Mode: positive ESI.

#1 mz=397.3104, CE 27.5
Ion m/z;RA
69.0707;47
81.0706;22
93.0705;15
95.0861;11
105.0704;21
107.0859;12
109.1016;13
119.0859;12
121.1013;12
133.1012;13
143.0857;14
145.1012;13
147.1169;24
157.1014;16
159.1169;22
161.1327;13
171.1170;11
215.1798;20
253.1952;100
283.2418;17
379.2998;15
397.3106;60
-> Composition C27H41O2+; not identified further.
Peak formulas, by exact mass: m/z 397.3106 C27H41O2+ precursor; m/z 379.2998 C27H39O+; m/z 253.1952 C19H25+; m/z 215.1798 C16H23+; m/z 171.1170 C13H15+; m/z 161.1327 C12H17+; m/z 159.1169 C12H15+; m/z 157.1014 C12H13+; m/z 147.1169 C11H15+; m/z 145.1012 C11H13+; m/z 143.0857 C11H11+; m/z 133.1012 C10H13+; m/z 121.1013 C9H13+; m/z 119.0859 C9H11+; m/z 109.1016 C8H13+; m/z 107.0859 C8H11+; m/z 105.0704 C8H9+; m/z 95.0861 C7H11+; m/z 93.0705 C7H9+; m/z 81.0706 C6H9+; m/z 69.0707 C5H9+
Possible structures (probability): diosgenin, CC1CCC2(OC1)OC1CC3C4CC=C5CC(O)CCC5(C)C4CCC3(C)C1C2C as [M+H-H2O]+: 16%; CC1CCC2(OC1)OC1CC3C4CC=C5CC=CCC5(C)C4CCC3(C)C1C2C as [M+H]+ (in silico): 3%; Pseudodiosgenin, CC1=C(CCC(C)CO)OC2CC3C4CC=C5CC(O)CCC5(C)C4CCC3(C)C12 as [M+H-H2O]+: 3%; other: 78%

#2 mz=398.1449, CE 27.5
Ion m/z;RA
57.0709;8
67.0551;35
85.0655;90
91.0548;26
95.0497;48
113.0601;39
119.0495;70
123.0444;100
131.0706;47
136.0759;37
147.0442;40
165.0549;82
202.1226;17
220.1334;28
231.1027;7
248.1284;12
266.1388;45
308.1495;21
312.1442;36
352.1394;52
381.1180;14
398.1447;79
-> Composition C18H24NO9+; not identified further. Class: Carboxylic acids and derivatives.
Peak formulas, by exact mass: m/z 398.1447 C18H24NO9+ precursor; m/z 381.1180 C18H21O9+; m/z 352.1394 C17H22NO7+; m/z 312.1442 C15H22NO6+; m/z 308.1495 C16H22NO5+; m/z 266.1388 C14H20NO4+; m/z 248.1284 C14H18NO3+; m/z 231.1027 C14H15O3+; m/z 220.1334 C13H18NO2+; m/z 202.1226 C13H16NO+; m/z 165.0549 C9H9O3+; m/z 147.0442 C9H7O2+; m/z 136.0759 C8H10NO+; m/z 131.0706 C6H11O3+; m/z 123.0444 C7H7O2+; m/z 119.0495 C8H7O+; m/z 113.0601 C6H9O2+; m/z 95.0497 C6H7O+; m/z 91.0548 C7H7+; m/z 85.0655 C5H9O+; m/z 67.0551 C5H7+; m/z 57.0709 C4H9+

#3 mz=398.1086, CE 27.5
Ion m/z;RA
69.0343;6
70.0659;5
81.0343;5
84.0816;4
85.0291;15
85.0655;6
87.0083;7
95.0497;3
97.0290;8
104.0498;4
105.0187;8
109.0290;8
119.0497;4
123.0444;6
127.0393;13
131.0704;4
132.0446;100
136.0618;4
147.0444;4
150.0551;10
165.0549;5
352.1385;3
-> Composition C17H20NO10+; not identified further. Class: Organooxygen compounds.
Peak formulas, by exact mass: m/z 165.0549 C9H9O3+; m/z 150.0551 C8H8NO2+; m/z 132.0446 C8H6NO+; m/z 127.0393 C6H7O3+; m/z 123.0444 C7H7O2+; m/z 119.0497 C8H7O+; m/z 109.0290 C6H5O2+; m/z 105.0187 C3H5O4+; m/z 104.0498 C7H6N+; m/z 97.0290 C5H5O2+; m/z 87.0083 C3H3O3+; m/z 85.0655 C5H9O+; m/z 85.0291 C4H5O2+; m/z 81.0343 C5H5O+; m/z 70.0659 C4H8N+; m/z 69.0343 C4H5O+

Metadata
Study organism: Solanum nigrum
Mass spectrometer: Q Exactive
Data set: Reference metabolome of Solanum nigrum, several tissues, redundant spectra removed
